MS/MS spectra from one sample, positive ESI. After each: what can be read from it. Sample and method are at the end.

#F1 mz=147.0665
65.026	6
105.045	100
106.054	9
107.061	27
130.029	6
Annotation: Ion formula C7H7N4+; adduct and structure open. Confidence 0.99. tR 5.9 min.
Peak assignments: 107.061 C6H7N2+ (CN2 lost) | 105.045 C6H5N2+ (CH2N2 lost)

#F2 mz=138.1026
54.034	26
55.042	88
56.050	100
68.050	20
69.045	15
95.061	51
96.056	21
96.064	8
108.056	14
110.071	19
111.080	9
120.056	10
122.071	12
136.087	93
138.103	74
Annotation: Ion C7H12N3+, likely [M+H]+ of C7H11N3; structure open. Confidence 0.75. tR 6.2 min.
Peak assignments: 138.103 C7H12N3+ (precursor) | 122.071 C6H8N3+ (CH4 lost) | 110.071 C5H8N3+ (C2H4 lost) | 108.056 C5H6N3+ (C2H6 lost) | 96.056 C4H6N3+ (C3H6 lost) | 95.061 C5H7N2+ (C2H5N lost) | 69.045 C3H5N2+ (C4H7N lost) | 68.050 C4H6N+ (C3H6N2 lost) | 56.050 C3H6N+ (C4H6N2 lost) | 54.034 C3H4N+ (C4H8N2 lost)

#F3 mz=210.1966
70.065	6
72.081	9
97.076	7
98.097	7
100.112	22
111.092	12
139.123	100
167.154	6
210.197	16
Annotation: Ion formula C12H24N3+; adduct and structure open. Confidence 0.98. tR 6.5 min.
Peak assignments: 210.197 C12H24N3+ (precursor) | 167.154 C10H19N2+ (C2H5N lost) | 139.123 C8H15N2+ (C4H9N lost) | 111.092 C6H11N2+ (C6H13N lost) | 100.112 C6H14N+ (C6H10N2 lost) | 98.097 C6H12N+ (C6H12N2 lost) | 97.076 C5H9N2+ (C7H15N lost) | 72.081 C4H10N+ (C8H14N2 lost) | 70.065 C4H8N+ (C8H16N2 lost)

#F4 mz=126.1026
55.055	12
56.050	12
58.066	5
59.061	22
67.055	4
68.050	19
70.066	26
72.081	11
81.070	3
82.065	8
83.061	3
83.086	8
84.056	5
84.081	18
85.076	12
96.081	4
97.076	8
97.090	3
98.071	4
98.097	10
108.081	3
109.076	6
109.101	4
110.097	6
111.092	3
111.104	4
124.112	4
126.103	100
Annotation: Ion formula C6H12N3+; adduct and structure open. Confidence 0.99. tR 6.5 min.
Peak assignments: 126.103 C6H12N3+ (precursor) | 109.076 C6H9N2+ (NH3 lost) | 98.071 C4H8N3+ (C2H4 lost) | 97.076 C5H9N2+ (CH3N lost) | 85.076 C4H9N2+ (C2H3N lost) | 84.081 C5H10N+ (CH2N2 lost) | 84.056 C3H6N3+ (C3H6 lost) | 83.061 C4H7N2+ (C2H5N lost) | 82.065 C5H8N+ (CH4N2 lost) | 72.081 C4H10N+ (C2H2N2 lost) | 70.066 C4H8N+ (C2H4N2 lost) | 68.050 C4H6N+ (C2H6N2 lost) | 67.055 C5H7+ (CH5N3 lost) | 59.061 C2H7N2+ (C4H5N lost) | 58.066 C3H8N+ (C3H4N2 lost) | 56.050 C3H6N+ (C3H6N2 lost) | 55.055 C4H7+ (C2H5N3 lost)

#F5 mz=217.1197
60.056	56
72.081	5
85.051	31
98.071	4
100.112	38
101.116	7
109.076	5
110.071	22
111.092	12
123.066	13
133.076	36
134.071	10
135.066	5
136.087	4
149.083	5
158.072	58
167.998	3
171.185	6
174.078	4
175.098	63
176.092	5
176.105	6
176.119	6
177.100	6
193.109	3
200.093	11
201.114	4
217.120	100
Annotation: Ion C10H13N6+, likely [M+H]+ of C10H12N6; structure open. Confidence 0.96. tR 6.5 min.
Peak assignments: 217.120 C10H13N6+ (precursor) | 200.093 C10H10N5+ (NH3 lost) | 176.092 C8H10N5+ (C2H3N lost) | 175.098 C9H11N4+ (CH2N2 lost) | 174.078 C8H8N5+ (C2H5N lost) | 158.072 C9H8N3+ (CH5N3 lost) | 149.083 C7H9N4+ (C3H4N2 lost) | 136.087 C7H10N3+ (C3H3N3 lost) | 135.066 C6H7N4+ (C4H6N2 lost) | 134.071 C7H8N3+ (C3H5N3 lost) | 133.076 C8H9N2+ (C2H4N4 lost) | 123.066 C5H7N4+ (C5H6N2 lost) | 111.092 C6H11N2+ (C4H2N4 lost) | 110.071 C5H8N3+ (C5H5N3 lost) | 109.076 C6H9N2+ (C4H4N4 lost) | 98.071 C4H8N3+ (C6H5N3 lost) | 72.081 C4H10N+ (C6H3N5 lost)
Structure candidates for C10H12N6 [M+H]+, most likely first: 2-N-(4-methylphenyl)-1,3,5-triazine-2,4,6-triamine, Cc1ccc(Nc2nc(N)nc(N)n2)cc1, p=0.10 | 2-N-(3-methylphenyl)-1,3,5-triazine-2,4,6-triamine, Cc1cccc(Nc2nc(N)nc(N)n2)c1, p=0.04 | none of these, p=0.86

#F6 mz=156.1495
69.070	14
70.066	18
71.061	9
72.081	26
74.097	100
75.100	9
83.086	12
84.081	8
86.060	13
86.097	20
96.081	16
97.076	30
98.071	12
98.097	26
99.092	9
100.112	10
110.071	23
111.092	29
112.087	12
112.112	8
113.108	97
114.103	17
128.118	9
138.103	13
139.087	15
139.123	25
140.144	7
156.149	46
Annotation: Ion C8H18N3+, likely [M+H]+ of C8H17N3; structure open. Confidence 0.84. tR 6.5 min.
Peak assignments: 156.149 C8H18N3+ (precursor) | 139.123 C8H15N2+ (NH3 lost) | 128.118 C6H14N3+ (C2H4 lost) | 114.103 C5H12N3+ (C3H6 lost) | 113.108 C6H13N2+ (C2H5N lost) | 112.112 C7H14N+ (CH4N2 lost) | 112.087 C5H10N3+ (C3H8 lost) | 111.092 C6H11N2+ (C2H7N lost) | 100.112 C6H14N+ (C2H4N2 lost) | 99.092 C5H11N2+ (C3H7N lost) | 98.097 C6H12N+ (C2H6N2 lost) | 98.071 C4H8N3+ (C4H10 lost) | 97.076 C5H9N2+ (C3H9N lost) | 96.081 C6H10N+ (C2H8N2 lost) | 86.097 C5H12N+ (C3H6N2 lost) | 84.081 C5H10N+ (C3H8N2 lost) | 83.086 C6H11+ (C2H7N3 lost) | 74.097 C4H12N+ (C4H6N2 lost) | 72.081 C4H10N+ (C4H8N2 lost) | 71.061 C3H7N2+ (C5H11N lost) | 70.066 C4H8N+ (C4H10N2 lost) | 69.070 C5H9+ (C3H9N3 lost)

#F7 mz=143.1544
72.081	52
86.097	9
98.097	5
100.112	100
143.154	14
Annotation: Ion formula C8H19N2+; adduct and structure open. Confidence 0.99. tR 6.5 min.
Peak assignments: 143.154 C8H19N2+ (precursor) | 100.112 C6H14N+ (C2H5N lost) | 98.097 C6H12N+ (C2H7N lost) | 86.097 C5H12N+ (C3H7N lost) | 72.081 C4H10N+ (C4H9N lost)

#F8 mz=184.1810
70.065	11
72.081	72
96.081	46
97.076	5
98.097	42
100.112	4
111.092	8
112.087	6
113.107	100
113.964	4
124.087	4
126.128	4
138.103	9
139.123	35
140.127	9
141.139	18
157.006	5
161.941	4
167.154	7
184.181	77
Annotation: Ion formula C10H22N3+; adduct and structure open. Confidence 0.99. tR 6.5 min.
Peak assignments: 184.181 C10H22N3+ (precursor) | 167.154 C10H19N2+ (NH3 lost) | 141.139 C8H17N2+ (C2H5N lost) | 139.123 C8H15N2+ (C2H7N lost) | 126.128 C8H16N+ (C2H6N2 lost) | 113.107 C6H13N2+ (C4H9N lost) | 112.087 C5H10N3+ (C5H12 lost) | 111.092 C6H11N2+ (C4H11N lost) | 100.112 C6H14N+ (C4H8N2 lost) | 98.097 C6H12N+ (C4H10N2 lost) | 97.076 C5H9N2+ (C5H13N lost) | 96.081 C6H10N+ (C4H12N2 lost) | 72.081 C4H10N+ (C6H12N2 lost) | 70.065 C4H8N+ (C6H14N2 lost)
Structure candidates for C10H21N3 [M+H]+, most likely first: N'-(3,4,5,6-tetrahydro-2H-azepin-7-yl)butane-1,4-diamine, NCCCCNC1=NCCCCC1, p=0.21 | none of these, p=0.79

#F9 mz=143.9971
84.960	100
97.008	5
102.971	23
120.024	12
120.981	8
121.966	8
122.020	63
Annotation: No confident match or formula. tR 9.9 min.

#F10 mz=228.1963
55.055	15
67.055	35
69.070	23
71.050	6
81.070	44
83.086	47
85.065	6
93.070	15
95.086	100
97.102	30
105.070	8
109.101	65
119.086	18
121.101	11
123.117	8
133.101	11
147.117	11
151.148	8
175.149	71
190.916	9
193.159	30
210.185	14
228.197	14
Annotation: Ion formula C13H26NO2+; adduct and structure open. Confidence 1.00. tR 10.3 min.
Peak assignments: 228.197 C13H26NO2+ (precursor) | 210.185 C13H24NO+ (H2O lost) | 193.159 C13H21O+ (H2O + NH3 lost) | 175.149 C13H19+ (2 H2O + NH3 lost) | 151.148 C11H19+ (C2H7NO2 lost) | 147.117 C11H15+ (C2H11NO2 lost) | 133.101 C10H13+ (C3H13NO2 lost) | 123.117 C9H15+ (C4H11NO2 lost) | 121.101 C9H13+ (C4H13NO2 lost) | 119.086 C9H11+ (C4H15NO2 lost) | 109.101 C8H13+ (C5H13NO2 lost) | 105.070 C8H9+ (C5H17NO2 lost) | 97.102 C7H13+ (C6H13NO2 lost) | 95.086 C7H11+ (C6H15NO2 lost) | 93.070 C7H9+ (C6H17NO2 lost) | 85.065 C5H9O+ (C8H17NO lost) | 83.086 C6H11+ (C7H15NO2 lost) | 81.070 C6H9+ (C7H17NO2 lost) | 71.050 C4H7O+ (C9H19NO lost) | 69.070 C5H9+ (C8H17NO2 lost) | 67.055 C5H7+ (C8H19NO2 lost) | 55.055 C4H7+ (C9H19NO2 lost)

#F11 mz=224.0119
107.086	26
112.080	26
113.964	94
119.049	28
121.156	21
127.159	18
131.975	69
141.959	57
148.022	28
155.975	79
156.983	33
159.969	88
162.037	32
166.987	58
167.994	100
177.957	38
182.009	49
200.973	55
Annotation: Unassigned. tR 10.4 min.

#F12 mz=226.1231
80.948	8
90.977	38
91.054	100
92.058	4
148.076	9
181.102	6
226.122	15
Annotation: Ion formula C15H16NO+; adduct and structure open. Confidence 1.00. tR 10.4 min.
Peak assignments: 226.122 C15H16NO+ (precursor) | 181.102 C14H13+ (CH3NO lost) | 148.076 C9H10NO+ (C6H6 lost) | 91.054 C7H7+ (C8H9NO lost)

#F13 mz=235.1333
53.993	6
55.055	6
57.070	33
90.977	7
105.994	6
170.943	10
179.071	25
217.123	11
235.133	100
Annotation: Ion formula C14H19O3+; adduct and structure open. Confidence 1.00. tR 10.4 min.
Peak assignments: 235.133 C14H19O3+ (precursor) | 217.123 C14H17O2+ (H2O lost) | 179.071 C10H11O3+ (C4H8 lost) | 57.070 C4H9+ (C10H10O3 lost) | 55.055 C4H7+ (C10H12O3 lost)

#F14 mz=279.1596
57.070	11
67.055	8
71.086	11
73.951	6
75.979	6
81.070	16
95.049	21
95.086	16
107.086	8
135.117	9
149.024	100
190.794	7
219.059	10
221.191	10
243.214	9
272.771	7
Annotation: Ion C16H23O4+, likely [M+H]+ of C16H22O4; structure open. Confidence 0.99. tR 10.7 min.
Peak assignments: 149.024 C8H5O3+ (C8H18O lost) | 135.117 C10H15+ (C6H8O4 lost) | 107.086 C8H11+ (C8H12O4 lost) | 95.086 C7H11+ (C9H12O4 lost) | 95.049 C6H7O+ (C10H16O3 lost) | 81.070 C6H9+ (C10H14O4 lost) | 71.086 C5H11+ | 67.055 C5H7+ | 57.070 C4H9+
Structure candidates for C16H22O4 [M+H]+, most likely first: Dibutyl phthalate, CCCCOC(=O)c1ccccc1C(=O)OCCCC, p=0.30 | Dibutyl terephthalate, CCCCOC(=O)c1ccc(C(=O)OCCCC)cc1, p=0.07 | MEHP, CCCCC(CC)COC(=O)c1ccccc1C(=O)O, p=0.04 | Diisobutyl phthalate, CC(C)COC(=O)c1ccccc1C(=O)OCC(C)C, p=0.03 | none of these, p=0.56

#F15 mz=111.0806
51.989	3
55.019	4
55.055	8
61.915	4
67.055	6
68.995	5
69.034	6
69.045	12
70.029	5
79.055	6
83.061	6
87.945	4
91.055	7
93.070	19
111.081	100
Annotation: Ion C7H11O+, likely [M+H]+ of C7H10O; structure open. Confidence 0.92. tR 13.0 min.
Peak assignments: 111.081 C7H11O+ (precursor) | 93.070 C7H9+ (H2O lost) | 79.055 C6H7+ (CH4O lost) | 69.034 C4H5O+ (C3H6 lost) | 67.055 C5H7+ (C2H4O lost) | 55.055 C4H7+ (C3H4O lost) | 55.019 C3H3O+ (C4H8 lost)
Structure candidates for C7H10O [M+H]+, most likely first: 3-cyclohexene-1-carboxaldehyde, O=CC1CC=CCC1, p=0.17 | none of these, p=0.83

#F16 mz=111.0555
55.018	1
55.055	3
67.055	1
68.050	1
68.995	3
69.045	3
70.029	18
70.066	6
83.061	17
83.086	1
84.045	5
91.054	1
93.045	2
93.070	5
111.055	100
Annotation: Ion formula C5H7N2O+; adduct and structure open. Confidence 1.00. tR 13.8 min.
Peak assignments: 111.055 C5H7N2O+ (precursor) | 93.045 C5H5N2+ (H2O lost) | 84.045 C4H6NO+ (HCN lost) | 83.061 C4H7N2+ (CO lost) | 70.029 C3H4NO+ (C2H3N lost) | 69.045 C3H5N2+ (C2H2O lost) | 68.050 C4H6N+ (HNCO lost) | 55.055 C4H7+ (CN2O lost) | 55.018 C3H3O+ (C2H4N2 lost)

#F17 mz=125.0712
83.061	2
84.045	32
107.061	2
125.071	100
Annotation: Ion formula C6H9N2O+; adduct and structure open. Confidence 1.00. tR 13.8 min.
Peak assignments: 125.071 C6H9N2O+ (precursor) | 107.061 C6H7N2+ (H2O lost) | 84.045 C4H6NO+ (C2H3N lost) | 83.061 C4H7N2+ (C2H2O lost)

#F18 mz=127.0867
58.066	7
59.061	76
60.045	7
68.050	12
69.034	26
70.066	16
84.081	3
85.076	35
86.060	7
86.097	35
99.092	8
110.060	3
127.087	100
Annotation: Ion C6H11N2O+, likely [M+H]+ of C6H10N2O; structure open. Confidence 0.91. tR 13.9 min.
Peak assignments: 127.087 C6H11N2O+ (precursor) | 110.060 C6H8NO+ (NH3 lost) | 99.092 C5H11N2+ (CO lost) | 86.060 C4H8NO+ (C2H3N lost) | 85.076 C4H9N2+ (C2H2O lost) | 84.081 C5H10N+ (HNCO lost) | 70.066 C4H8N+ (C2H3NO lost) | 69.034 C4H5O+ (C2H6N2 lost) | 68.050 C4H6N+ (C2H5NO lost) | 60.045 C2H6NO+ (C4H5N lost) | 59.061 C2H7N2+ (C4H4O lost) | 58.066 C3H8N+ (C3H3NO lost)
Structure candidates for C6H10N2O [M+H]+, most likely first: 2,4-dimethyl-4,5-dihydro-1H-pyrimidin-6-one, CC1=NC(C)CC(=O)N1, p=0.43 | 2-methyl-1,4,5,6-tetrahydro-1,3-diazepin-7-one, CC1=NCCCC(=O)N1, p=0.06 | none of these, p=0.51

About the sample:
Instrument: Q Exactive
Study design: Cheese-associated bacterial cultures were grown under different levels of iron limitation, with and without added iron, and extracted with methanol to look for siderophores. Cultures of two isolates and a CCA medium series are compared across dilution levels of the medium.
Run type: blank
Project: Cheese culture extracts 20190516
